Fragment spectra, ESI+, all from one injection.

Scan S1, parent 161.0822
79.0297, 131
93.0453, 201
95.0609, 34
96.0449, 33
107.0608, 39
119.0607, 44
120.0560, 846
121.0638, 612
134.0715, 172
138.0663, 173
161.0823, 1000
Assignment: The ion is C8H9N4+. Estimated probability 1.00. It comes off at 13.0 min.
Peak assignments: 161.0823: C8H9N4+ precursor | 134.0715: C7H8N3+ loss of HCN | 121.0638: C6H7N3+• | 120.0560: C6H6N3+ loss of C2H3N | 119.0607: C7H7N2+ loss of CH2N2 | 107.0608: C6H7N2+ loss of C2H2N2 | 95.0609: C5H7N2+ loss of C3H2N2 | 93.0453: C5H5N2+ loss of C3H4N2 | 79.0297: C4H3N2+ loss of C4H6N2

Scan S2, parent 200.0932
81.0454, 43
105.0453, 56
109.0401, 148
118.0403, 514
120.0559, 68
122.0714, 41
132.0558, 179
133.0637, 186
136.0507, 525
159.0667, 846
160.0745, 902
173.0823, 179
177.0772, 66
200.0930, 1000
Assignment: The ion is C10H10N5+. Estimated probability 0.93. It comes off at 13.0 min.
Peak assignments: 200.0930: C10H10N5+ precursor | 173.0823: C9H9N4+ loss of HCN | 160.0745: C8H8N4+• | 159.0667: C8H7N4+ loss of C2H3N | 133.0637: C7H7N3+• | 132.0558: C7H6N3+ loss of C3H4N2 | 122.0714: C6H8N3+ loss of C4H2N2 | 120.0559: C6H6N3+ loss of C4H4N2 | 118.0403: C6H4N3+ loss of C4H6N2 | 105.0453: C6H5N2+ loss of C4H5N3 | 81.0454: C4H5N2+

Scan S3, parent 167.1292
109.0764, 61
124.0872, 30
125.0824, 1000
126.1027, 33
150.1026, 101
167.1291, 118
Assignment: C8H15N4+; most likely C8H14N4 as [M+H]+. No structure assigned. Estimated probability 0.89. It comes off at 13.0 min.
Peak assignments: 167.1291: C8H15N4+ precursor | 150.1026: C8H12N3+ loss of NH3 | 125.0824: C5H9N4+ loss of C3H6 | 109.0764: C6H9N2+ loss of C2H6N2

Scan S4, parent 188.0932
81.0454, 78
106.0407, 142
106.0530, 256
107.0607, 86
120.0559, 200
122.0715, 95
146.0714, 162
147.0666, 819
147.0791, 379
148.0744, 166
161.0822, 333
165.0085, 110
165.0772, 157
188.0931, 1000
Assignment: The ion is C9H10N5+. Estimated probability 0.98. It comes off at 13.0 min.
Peak assignments: 188.0931: C9H10N5+ precursor | 161.0822: C8H9N4+ loss of HCN | 148.0744: C7H8N4+• | 147.0791: C8H9N3+• | 147.0666: C7H7N4+ loss of C2H3N | 146.0714: C8H8N3+ loss of CH2N2 | 122.0715: C6H8N3+ loss of C3H2N2 | 120.0559: C6H6N3+ loss of C3H4N2 | 107.0607: C6H7N2+ loss of C3H3N3 | 106.0530: C6H6N2+• | 106.0407: C5H4N3+ loss of C4H6N2 | 81.0454: C4H5N2+

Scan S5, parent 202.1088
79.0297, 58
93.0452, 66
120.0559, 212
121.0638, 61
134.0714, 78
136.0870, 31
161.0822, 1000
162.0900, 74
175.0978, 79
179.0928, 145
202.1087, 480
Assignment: The ion is C10H12N5+. Estimated probability 0.99. It comes off at 13.0 min.
Peak assignments: 202.1087: C10H12N5+ precursor | 175.0978: C9H11N4+ loss of HCN | 161.0822: C8H9N4+ loss of C2H3N | 134.0714: C7H8N3+ loss of C3H4N2 | 120.0559: C6H6N3+ loss of C4H6N2 | 93.0452: C5H5N2+ | 79.0297: C4H3N2+

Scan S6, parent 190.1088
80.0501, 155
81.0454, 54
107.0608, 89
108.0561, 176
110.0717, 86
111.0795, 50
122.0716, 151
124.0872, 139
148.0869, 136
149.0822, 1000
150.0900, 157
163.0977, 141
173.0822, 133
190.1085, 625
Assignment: The ion is C9H12N5+. Estimated probability 0.99. It comes off at 13.0 min.
Peak assignments: 190.1085: C9H12N5+ precursor | 173.0822: C9H9N4+ loss of NH3 | 163.0977: C8H11N4+ loss of HCN | 150.0900: C7H10N4+• | 149.0822: C7H9N4+ loss of C2H3N | 148.0869: C8H10N3+ loss of CH2N2 | 124.0872: C6H10N3+ loss of C3H2N2 | 122.0716: C6H8N3+ loss of C3H4N2 | 110.0717: C5H8N3+ loss of C4H4N2 | 108.0561: C5H6N3+ loss of C4H6N2 | 107.0608: C6H7N2+ loss of C3H5N3 | 81.0454: C4H5N2+ | 80.0501: C5H6N+

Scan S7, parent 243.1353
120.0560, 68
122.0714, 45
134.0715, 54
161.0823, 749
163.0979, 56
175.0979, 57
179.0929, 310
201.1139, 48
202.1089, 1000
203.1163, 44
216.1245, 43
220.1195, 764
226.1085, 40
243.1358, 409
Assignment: The ion is C12H15N6+. This ion alone may not settle the call. Estimated probability 0.97. It comes off at 13.0 min.
Peak assignments: 243.1358: C12H15N6+ precursor | 216.1245: C11H14N5+ loss of HCN | 202.1089: C10H12N5+ loss of C2H3N | 201.1139: C11H13N4+ loss of CH2N2 | 175.0979: C9H11N4+ loss of C3H4N2 | 163.0979: C8H11N4+ loss of C4H4N2 | 161.0823: C8H9N4+ loss of C4H6N2 | 134.0715: C7H8N3+ | 122.0714: C6H8N3+ | 120.0560: C6H6N3+

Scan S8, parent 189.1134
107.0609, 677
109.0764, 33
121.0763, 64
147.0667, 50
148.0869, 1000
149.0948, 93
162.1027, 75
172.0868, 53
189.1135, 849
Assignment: The ion is C10H13N4+. Estimated probability 0.99. It comes off at 13.0 min.
Peak assignments: 189.1135: C10H13N4+ precursor | 172.0868: C10H10N3+ loss of NH3 | 162.1027: C9H12N3+ loss of HCN | 148.0869: C8H10N3+ loss of C2H3N | 147.0667: C7H7N4+ loss of C3H6 | 121.0763: C7H9N2+ loss of C3H4N2 | 107.0609: C6H7N2+ loss of C4H6N2

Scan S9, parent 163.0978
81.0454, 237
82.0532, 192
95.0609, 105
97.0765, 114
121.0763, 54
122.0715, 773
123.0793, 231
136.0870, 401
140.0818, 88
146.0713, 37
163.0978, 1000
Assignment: The ion is C8H11N4+. Estimated probability 1.00. It comes off at 13.0 min.
Peak assignments: 163.0978: C8H11N4+ precursor | 146.0713: C8H8N3+ loss of NH3 | 136.0870: C7H10N3+ loss of HCN | 123.0793: C6H9N3+• | 122.0715: C6H8N3+ loss of C2H3N | 121.0763: C7H9N2+ loss of CH2N2 | 97.0765: C5H9N2+ loss of C3H2N2 | 95.0609: C5H7N2+ loss of C3H4N2 | 81.0454: C4H5N2+ loss of C4H6N2

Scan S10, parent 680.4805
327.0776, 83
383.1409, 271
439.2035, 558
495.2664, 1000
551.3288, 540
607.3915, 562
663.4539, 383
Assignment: [M+NH4]+ of C42H63O4P: Tris(2,4-di-tert-butylphenyl)phosphate, CC(C)(C)c1ccc(OP(=O)(Oc2ccc(C(C)(C)C)cc2C(C)(C)C)Oc2ccc(C(C)(C)C)cc2C(C)(C)C)c(C(C)(C)C)c1, or an isomer much like it. Likely class: Organic phosphoric acids and derivatives. Estimated probability 0.92. It comes off at 13.0 min.
Candidates for C42H63O4P [M+NH4]+, with the chance of each: Tris(2,4-di-tert-butylphenyl)phosphate, CC(C)(C)c1ccc(OP(=O)(Oc2ccc(C(C)(C)C)cc2C(C)(C)C)Oc2ccc(C(C)(C)C)cc2C(C)(C)C)c(C(C)(C)C)c1: 0.42 | other: 0.58
Peak assignments: 663.4539: C42H64O4P+ loss of NH3 | 607.3915: C38H56O4P+ loss of C4H11N | 551.3288: C34H48O4P+ | 495.2664: C30H40O4P+ | 439.2035: C26H32O4P+ | 383.1409: C22H24O4P+

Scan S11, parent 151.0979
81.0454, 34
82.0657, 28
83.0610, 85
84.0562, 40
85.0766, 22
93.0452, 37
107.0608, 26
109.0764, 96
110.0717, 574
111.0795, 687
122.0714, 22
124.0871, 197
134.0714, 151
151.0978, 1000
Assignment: The ion is C7H11N4+. Estimated probability 0.99. It comes off at 13.0 min.
Peak assignments: 151.0978: C7H11N4+ precursor | 134.0714: C7H8N3+ loss of NH3 | 124.0871: C6H10N3+ loss of HCN | 110.0717: C5H8N3+ loss of C2H3N | 109.0764: C6H9N2+ loss of CH2N2 | 93.0452: C5H5N2+ loss of C2H6N2 | 84.0562: C3H6N3+ loss of C4H5N | 83.0610: C4H7N2+ loss of C3H4N2 | 82.0657: C5H8N+ loss of C2H3N3 | 81.0454: C4H5N2+ loss of C3H6N2

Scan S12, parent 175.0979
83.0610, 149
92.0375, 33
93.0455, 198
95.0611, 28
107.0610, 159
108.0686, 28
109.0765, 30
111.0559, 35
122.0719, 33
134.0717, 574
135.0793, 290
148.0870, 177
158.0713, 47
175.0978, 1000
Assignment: The ion is C9H11N4+. Estimated probability 0.97. It comes off at 13.1 min.
Peak assignments: 175.0978: C9H11N4+ precursor | 158.0713: C9H8N3+ loss of NH3 | 148.0870: C8H10N3+ loss of HCN | 135.0793: C7H9N3+• | 134.0717: C7H8N3+ loss of C2H3N | 122.0719: C6H8N3+ loss of C3H3N | 109.0765: C6H9N2+ loss of C3H2N2 | 107.0610: C6H7N2+ loss of C3H4N2 | 95.0611: C5H7N2+ loss of C4H4N2 | 93.0455: C5H5N2+ loss of C4H6N2 | 83.0610: C4H7N2+ loss of C5H4N2

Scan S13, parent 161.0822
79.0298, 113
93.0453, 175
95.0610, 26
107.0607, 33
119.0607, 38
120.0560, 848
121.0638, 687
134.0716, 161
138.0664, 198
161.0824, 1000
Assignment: The ion is C8H9N4+. Estimated probability 1.00. It comes off at 13.1 min.
Peak assignments: 161.0824: C8H9N4+ precursor | 134.0716: C7H8N3+ loss of HCN | 121.0638: C6H7N3+• | 120.0560: C6H6N3+ loss of C2H3N | 119.0607: C7H7N2+ loss of CH2N2 | 93.0453: C5H5N2+ loss of C3H4N2 | 79.0298: C4H3N2+ loss of C4H6N2

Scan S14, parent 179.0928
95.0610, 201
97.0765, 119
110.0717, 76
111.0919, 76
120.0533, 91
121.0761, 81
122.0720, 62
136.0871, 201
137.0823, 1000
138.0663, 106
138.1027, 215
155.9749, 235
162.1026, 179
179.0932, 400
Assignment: Tentative composition C8H11N4O+. Estimated probability 0.63. It comes off at 13.1 min.
Peak assignments: 179.0932: C8H11N4O+ precursor | 138.0663: C6H8N3O+ loss of C2H3N | 137.0823: C6H9N4+ loss of C2H2O | 136.0871: C7H10N3+ loss of HNCO | 122.0720: C6H8N3+ loss of C2H3NO | 121.0761: C7H9N2+ loss of CH2N2O | 111.0919: C6H11N2+ loss of C2N2O | 110.0717: C5H8N3+ loss of C3H3NO | 97.0765: C5H9N2+ loss of C3H2N2O | 95.0610: C5H7N2+ loss of C3H4N2O

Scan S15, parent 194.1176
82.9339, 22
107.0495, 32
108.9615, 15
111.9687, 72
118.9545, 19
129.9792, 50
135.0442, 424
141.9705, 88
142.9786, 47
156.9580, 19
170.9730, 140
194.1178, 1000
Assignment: The ion is C11H16NO2+. Estimated probability 0.96. It comes off at 13.4 min.
Candidates for C11H16NO2 [M]+, with the chance of each: (4-carboxyphenyl)methyl-trimethylazanium, C[N+](C)(C)Cc1ccc(C(=O)O)cc1: 0.49 | other: 0.51
Peak assignments: 194.1178: C11H16NO2+ precursor | 135.0442: C8H7O2+ loss of C3H9N | 107.0495: C7H7O+ loss of C4H9NO
